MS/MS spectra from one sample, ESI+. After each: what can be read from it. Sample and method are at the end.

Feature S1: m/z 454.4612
peakList = {454.4604: (100, "C29H60NO2+ (precursor)"), 439.3995: 1, 436.4495: (5, "C29H58NO+ (H2O lost)"), 436.4170: 4, 422.3957: 5, 408.4166: (3, "C27H54NO+ (C2H6O lost)"), 396.3811: (1, "C25H50NO2+ (C4H10 lost)"), 378.3734: 4, 324.3615: (20, "C22H46N+ (C7H14O2 lost)"), 310.3099: (3, "C20H40NO+ (C9H20O lost)"), 296.3300: (4, "C20H42N+ (C9H18O2 lost)"), 282.2784: (3, "C18H36NO+ (C11H24O lost)"), 268.2995: (5, "C18H38N+ (C11H22O2 lost)"), 254.2471: (2, "C16H32NO+"), 241.2462: 1, 226.2160: (4, "C14H28NO+"), 212.2356: (2, "C14H30N+"), 198.1848: (3, "C12H24NO+"), 184.2052: (2, "C12H26N+"), 178.8319: 1, 169.1686: 2, 141.0909: (1, "C8H13O2+"), 140.1422: (1, "C9H18N+"), 138.1510: 1, 137.1321: (3, "C10H17+"), 125.1322: (2, "C9H17+"), 124.1121: (2, "C8H14N+"), 123.1166: (10, "C9H15+"), 121.1008: (1, "C9H13+"), 114.0913: (4, "C6H12NO+"), 113.0963: (1, "C7H13O+"), 111.1166: (2, "C8H15+"), 111.0804: (2, "C7H11O+"), 109.1007: (5, "C8H13+"), 97.1011: (3, "C7H13+"), 95.0853: (7, "C7H11+")}
Annotation: Composition C29H60NO2+; not identified further. Elutes at 40.8 min.

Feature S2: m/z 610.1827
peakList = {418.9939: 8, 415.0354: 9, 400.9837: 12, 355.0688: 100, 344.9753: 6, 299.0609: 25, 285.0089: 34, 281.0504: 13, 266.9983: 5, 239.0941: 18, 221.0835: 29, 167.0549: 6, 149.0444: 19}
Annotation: No annotation. Elutes at 41.1 min.

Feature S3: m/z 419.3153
peakList = {149.0229: (100, "C8H5O3+"), 123.1168: (5, "C9H15+"), 109.1010: (6, "C8H13+"), 95.0854: (5, "C7H11+")}
Annotation: Likely formula C26H42O4 ([M+H]+, ion C26H43O4+). Elutes at 41.3 min.
Candidates for C26H42O4 [M+H]+, with the chance of each: Diisononyl phthalate, CC(C)CCCCCCOC(=O)c1ccccc1C(=O)OCCCCCCC(C)C (0.30) | Octyl decyl phthalate, CCCCCCCCCCOC(=O)c1ccccc1C(=O)OCCCCCCCC (0.03) | Dinonyl phthalate, CCCCCCCCCOC(=O)c1ccccc1C(=O)OCCCCCCCCC (0.03) | none of these (0.64)

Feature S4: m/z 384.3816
peakList = {384.3830: (100, "C24H50NO2+ (precursor)"), 366.3720: (11, "C24H48NO+ (H2O lost)"), 338.3768: (16, "C23H48N+ (CH2O2 lost)"), 328.3560: (11, "C21H46NO+ (C3H4O lost)"), 324.3619: 4, 323.3299: (94, "C22H43O+ (C2H7NO lost)"), 298.3102: (5, "C19H40NO+ (C5H10O lost)"), 109.1008: 3, 95.0856: 3}
Annotation: Likely formula C24H49NO2 ([M+H]+, ion C24H50NO2+). Elutes at 41.8 min.
Candidates for C24H49NO2 [M+H]+, with the chance of each: NAE 22:0, CCCCCCCCCCCCCCCCCCCCCC(=O)NCCO (0.29) | none of these (0.71)

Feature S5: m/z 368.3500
peakList = {350.3407: (11, "C23H44NO+ (H2O lost)"), 340.3564: (26, "C22H46NO+ (CO lost)"), 323.3302: (51, "C22H43O+ (CH3NO lost)"), 311.3299: (25, "C21H43O+ (C2H3NO lost)"), 305.3193: (24, "C22H41+ (CH5NO2 lost)"), 295.3098: 5, 284.2939: (8, "C18H38NO+ (C5H8O lost)"), 270.3161: 3, 249.2567: 3, 235.2398: 3, 179.1783: 3, 165.1634: (5, "C12H21+"), 151.1478: (9, "C11H19+"), 137.1321: (18, "C10H17+"), 125.1320: (10, "C9H17+"), 123.1166: (50, "C9H15+"), 113.0958: 3, 111.1166: (36, "C8H15+"), 109.1010: (100, "C8H13+"), 99.0802: (6, "C6H11O+"), 97.1010: (69, "C7H13+"), 95.0854: (93, "C7H11+")}
Annotation: Tentative composition C23H46NO2+. Elutes at 41.9 min.

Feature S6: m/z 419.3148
peakList = {401.3401: 3, 179.1050: (4, "C11H15O2+"), 167.0337: 4, 149.0593: (23, "C9H9O2+"), 149.0229: (100, "C8H5O3+"), 123.1166: (4, "C9H15+"), 109.1009: (4, "C8H13+")}
Annotation: Likely formula C26H42O4 ([M+H]+, ion C26H43O4+). Elutes at 42.4 min.
Candidates for C26H42O4 [M+H]+, with the chance of each: Diisononyl phthalate, CC(C)CCCCCCOC(=O)c1ccccc1C(=O)OCCCCCCC(C)C (0.30) | Octyl decyl phthalate, CCCCCCCCCCOC(=O)c1ccccc1C(=O)OCCCCCCCC (0.03) | Dinonyl phthalate, CCCCCCCCCOC(=O)c1ccccc1C(=O)OCCCCCCCCC (0.03) | none of these (0.64)

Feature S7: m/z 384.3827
peakList = {384.3829: (87, "C24H50NO2+ (precursor)"), 366.3719: (26, "C24H48NO+ (H2O lost)"), 338.3768: (6, "C23H48N+ (CH2O2 lost)"), 324.3608: (5, "C22H46N+ (C2H4O2 lost)"), 323.3299: (100, "C22H43O+ (C2H7NO lost)")}
Annotation: Likely formula C24H49NO2 ([M+H]+, ion C24H50NO2+). Elutes at 42.7 min.
Candidates for C24H49NO2 [M+H]+, with the chance of each: NAE 22:0, CCCCCCCCCCCCCCCCCCCCCC(=O)NCCO (0.29) | none of these (0.71)

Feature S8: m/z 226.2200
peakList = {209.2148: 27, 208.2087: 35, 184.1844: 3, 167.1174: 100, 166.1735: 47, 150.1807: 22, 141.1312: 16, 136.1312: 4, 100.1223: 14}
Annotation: Not annotated. Elutes at 43.0 min.

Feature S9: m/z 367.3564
peakList = {349.3448: (33, "C24H45O+ (H2O lost)"), 325.3685: 9, 325.3075: (26, "C21H41O2+ (C3H6 lost)"), 324.3620: 17, 322.3099: 18, 311.1635: 8, 307.2980: (9, "C21H39O+ (C3H8O lost)"), 279.1559: 10, 265.1407: 12, 205.1949: 11, 191.1779: (10, "C14H23+ (C10H24O2 lost)"), 181.1588: (11, "C12H21O+ (C12H26O lost)"), 171.1377: (8, "C10H19O2+ (C14H28 lost)"), 167.1433: (10, "C11H19O+"), 165.1633: (12, "C12H21+"), 163.1477: (13, "C12H19+"), 153.1265: (15, "C10H17O+"), 151.1474: (18, "C11H19+"), 149.1322: (30, "C11H17+"), 139.1111: (13, "C9H15O+"), 137.1318: (36, "C10H17+"), 135.1165: (26, "C10H15+"), 125.1319: (31, "C9H17+"), 125.0957: (21, "C8H13O+"), 125.0594: 8, 123.1164: (60, "C9H15+"), 121.1006: (34, "C9H13+"), 117.0543: 64, 111.1166: (72, "C8H15+"), 111.0803: (17, "C7H11O+"), 109.1010: (60, "C8H13+"), 107.0855: (21, "C8H11+"), 99.0436: (8, "C5H7O2+"), 97.1010: (100, "C7H13+"), 95.0854: (63, "C7H11+"), 93.0697: (10, "C7H9+")}
Annotation: Likely formula C24H46O2 ([M+H]+, ion C24H47O2+). Elutes at 43.1 min.

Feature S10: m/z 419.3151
peakList = {181.0852: (26, "C10H13O3+"), 163.0747: (7, "C10H11O2+"), 149.0229: (100, "C8H5O3+"), 135.0801: 3, 123.1166: (5, "C9H15+"), 109.1010: (6, "C8H13+"), 95.0854: (4, "C7H11+")}
Annotation: Likely formula C26H42O4 ([M+H]+, ion C26H43O4+). Elutes at 43.5 min.
Candidates for C26H42O4 [M+H]+, with the chance of each: Diisononyl phthalate, CC(C)CCCCCCOC(=O)c1ccccc1C(=O)OCCCCCCC(C)C (0.30) | Octyl decyl phthalate, CCCCCCCCCCOC(=O)c1ccccc1C(=O)OCCCCCCCC (0.03) | Dinonyl phthalate, CCCCCCCCCOC(=O)c1ccccc1C(=O)OCCCCCCCCC (0.03) | none of these (0.64)

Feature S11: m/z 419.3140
peakList = {149.0594: (5, "C9H9O2+"), 149.0230: (100, "C8H5O3+"), 123.1168: (6, "C9H15+"), 109.1011: (5, "C8H13+"), 95.0854: (4, "C7H11+")}
Annotation: Likely formula C26H42O4 ([M+H]+, ion C26H43O4+). Likely class: Benzene and substituted derivatives. Elutes at 44.4 min.
Candidates for C26H42O4 [M+H]+, with the chance of each: Diisononyl phthalate, CC(C)CCCCCCOC(=O)c1ccccc1C(=O)OCCCCCCC(C)C (0.30) | Octyl decyl phthalate, CCCCCCCCCCOC(=O)c1ccccc1C(=O)OCCCCCCCC (0.03) | Dinonyl phthalate, CCCCCCCCCOC(=O)c1ccccc1C(=O)OCCCCCCCCC (0.03) | none of these (0.64)

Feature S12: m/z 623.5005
peakList = {623.4995: (21, "C41H67O4+ (precursor)"), 511.2588: 8, 339.2871: (14, "C21H39O3+"), 337.2729: (25, "C21H37O3+"), 203.1781: (12, "C15H23+"), 201.1620: (8, "C15H21+"), 185.0765: 7, 184.0728: 30, 175.1464: (11, "C13H19+"), 171.1161: (8, "C13H15+"), 163.1473: (8, "C12H19+"), 161.1320: (17, "C12H17+"), 159.1161: (9, "C12H15+"), 149.1330: (14, "C11H17+"), 147.1161: (22, "C11H15+"), 145.1008: (20, "C11H13+"), 135.1163: (25, "C10H15+"), 133.1007: (44, "C10H13+"), 131.0852: (23, "C10H11+"), 129.0696: (12, "C10H9+"), 123.1162: (26, "C9H15+"), 123.0801: (7, "C8H11O+"), 123.0410: 7, 121.1009: (49, "C9H13+"), 119.0852: (54, "C9H11+"), 117.0696: (26, "C9H9+"), 111.1166: (8, "C8H15+"), 111.0797: (8, "C7H11O+"), 109.1010: (43, "C8H13+"), 107.0853: (39, "C8H11+"), 105.0696: (50, "C8H9+"), 97.1010: (16, "C7H13+"), 97.0647: (13, "C6H9O+"), 95.0854: (100, "C7H11+"), 93.0697: (44, "C7H9+"), 91.0541: (65, "C7H7+")}
Annotation: Likely formula C41H68O5 ([M+H-H2O]+, ion C41H67O4+). Likely class: Glycerolipids. Elutes at 44.5 min.

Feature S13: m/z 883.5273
peakList = {796.5045: 11, 623.4993: 100, 615.5022: (20, "C39H67O5+"), 601.5067: 11, 597.0790: 5, 508.6729: 6, 503.1844: (16, "C19H36O13P+"), 481.1996: 18, 479.1933: 8, 405.0714: 6, 341.2464: 47, 339.2883: (52, "C21H39O3+"), 285.2201: (24, "C20H29O+"), 285.0226: 16, 284.0214: 21, 283.0179: 76, 267.2107: (15, "C20H27+"), 257.2260: (9, "C19H29+"), 255.2298: (17, "C16H31O2+"), 243.2095: (9, "C18H27+"), 184.0718: 28, 173.1321: (7, "C13H17+"), 146.9786: 7, 140.8662: 5, 121.1010: (8, "C9H13+"), 101.0498: 5}
Annotation: Lipid PI 38:6 (C47H79O13P, [M+H]+); chains and positions are not fixed. Elutes at 45.2 min.

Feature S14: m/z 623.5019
peakList = {623.5000: (100, "C41H67O4+ (precursor)"), 605.3736: 11, 549.3091: 19, 339.2883: (88, "C21H39O3+"), 337.2722: (24, "C21H37O3+"), 265.2521: (17, "C18H33O+"), 247.2420: (9, "C18H31+"), 201.1623: (11, "C15H21+"), 185.1318: (10, "C14H17+"), 184.0731: 9, 173.1317: (10, "C13H17+"), 163.1476: (9, "C12H19+"), 161.1318: (10, "C12H17+"), 159.1162: (18, "C12H15+"), 149.1322: (17, "C11H17+"), 147.1163: (17, "C11H15+"), 145.1006: (20, "C11H13+"), 143.0850: (9, "C11H11+"), 135.1163: (28, "C10H15+"), 133.1007: (23, "C10H13+"), 131.0851: (32, "C10H11+"), 129.0696: (9, "C10H9+"), 123.1164: (16, "C9H15+"), 121.1008: (49, "C9H13+"), 119.0852: (30, "C9H11+"), 119.0487: (43, "C8H7O+"), 117.0695: (20, "C9H9+"), 111.1165: (12, "C8H15+"), 111.0440: (9, "C6H7O2+"), 109.1009: (40, "C8H13+"), 107.0852: (26, "C8H11+"), 105.0696: (30, "C8H9+"), 97.1010: (20, "C7H13+"), 95.0853: (64, "C7H11+"), 93.0697: (30, "C7H9+"), 91.0541: (31, "C7H7+")}
Annotation: Likely formula C41H68O5 ([M+H-H2O]+, ion C41H67O4+). Elutes at 45.6 min.

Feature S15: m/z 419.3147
peakList = {387.3731: 10, 360.8363: 3, 191.1785: 3, 163.1472: (4, "C12H19+"), 153.0539: (9, "C8H9O3+"), 151.1477: (6, "C11H19+"), 149.1319: 3, 149.0592: 3, 149.0229: (100, "C8H5O3+"), 137.1323: (6, "C10H17+"), 135.1162: (4, "C10H15+"), 135.0798: (4, "C9H11O+"), 125.1322: 4, 123.1167: (15, "C9H15+"), 123.0799: 4, 121.1009: (6, "C9H13+"), 111.1166: (6, "C8H15+"), 109.1009: (16, "C8H13+"), 107.0855: 4, 97.1008: (7, "C7H13+"), 95.0854: (15, "C7H11+")}
Annotation: Likely formula C26H42O4 ([M+H]+, ion C26H43O4+). Likely class: Benzene and substituted derivatives. Elutes at 45.6 min.
Candidates for C26H42O4 [M+H]+, with the chance of each: Diisononyl phthalate, CC(C)CCCCCCOC(=O)c1ccccc1C(=O)OCCCCCCC(C)C (0.24) | 2-(16-methylheptadecoxycarbonyl)benzoic acid, CC(C)CCCCCCCCCCCCCCCOC(=O)c1ccccc1C(=O)O (0.07) | 2-octadecoxycarbonylbenzoic acid, CCCCCCCCCCCCCCCCCCOC(=O)c1ccccc1C(=O)O (0.06) | Octyl decyl phthalate, CCCCCCCCCCOC(=O)c1ccccc1C(=O)OCCCCCCCC (0.04) | bis(2,3-dimethylheptan-2-yl) benzene-1,2-dicarboxylate, CCCCC(C)C(C)(C)OC(=O)c1ccccc1C(=O)OC(C)(C)C(C)CCCC (0.03) | none of these (0.56)

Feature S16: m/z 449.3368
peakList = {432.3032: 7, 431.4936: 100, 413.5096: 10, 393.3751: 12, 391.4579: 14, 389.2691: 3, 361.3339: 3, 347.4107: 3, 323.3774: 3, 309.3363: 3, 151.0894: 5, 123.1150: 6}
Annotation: No annotation. Elutes at 46.3 min.

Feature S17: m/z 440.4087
peakList = {440.4083: (100, "C27H54NO3+ (precursor)"), 384.3465: (3, "C23H46NO3+ (C4H8 lost)"), 340.3203: (57, "C21H42NO2+ (C6H12O lost)"), 300.2890: (15, "C18H38NO2+ (C9H16O lost)"), 283.2626: (11, "C18H35O2+ (C9H19NO lost)"), 123.1166: 2}
Annotation: Likely formula C27H53NO3 ([M+H]+, ion C27H54NO3+). Elutes at 46.3 min.
Candidates for C27H53NO3 [M+H]+, with the chance of each: CCCCCCCCCCCCCCCC(=O)OCCN1C(C)(C)CC(O)CC1(C)C (in silico) (0.20) | none of these (0.80)

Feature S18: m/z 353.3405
peakList = {335.3297: (72, "C23H43O+ (H2O lost)"), 335.1498: 4, 317.3177: (8, "C23H41+ (2 H2O lost)"), 311.2903: 4, 285.2780: (100, "C18H37O2+ (C5H8 lost)"), 267.2672: (6, "C18H35O+ (C5H10O lost)"), 265.1409: 8, 253.2515: (6, "C17H33O+ (C6H12O lost)"), 191.1792: (10, "C14H23+ (C9H22O2 lost)"), 177.1630: (5, "C13H21+ (C10H24O2 lost)"), 163.1466: (5, "C12H19+ (C11H26O2 lost)"), 153.1257: 4, 151.1480: (13, "C11H19+"), 149.1319: (16, "C11H17+"), 137.1319: (13, "C10H17+"), 135.1163: (9, "C10H15+"), 125.1318: (8, "C9H17+"), 125.0959: (10, "C8H13O+"), 123.1165: (23, "C9H15+"), 121.1008: (10, "C9H13+"), 115.0754: (4, "C6H11O2+"), 111.1165: (21, "C8H15+"), 111.0804: (10, "C7H11O+"), 109.1010: (39, "C8H13+"), 107.0851: (5, "C8H11+"), 99.0803: (4, "C6H11O+"), 97.1011: (33, "C7H13+"), 97.0649: (6, "C6H9O+"), 95.0854: (44, "C7H11+")}
Annotation: Likely formula C23H44O2 ([M+H]+, ion C23H45O2+). Elutes at 46.4 min.

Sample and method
Species: Homo sapiens
Acquired on: LTQ Orbitrap Velos
Material: primary lung fibroblasts
Time: 24 h
Method: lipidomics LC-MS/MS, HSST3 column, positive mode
Treatment: icMERS-CoV infection
Title: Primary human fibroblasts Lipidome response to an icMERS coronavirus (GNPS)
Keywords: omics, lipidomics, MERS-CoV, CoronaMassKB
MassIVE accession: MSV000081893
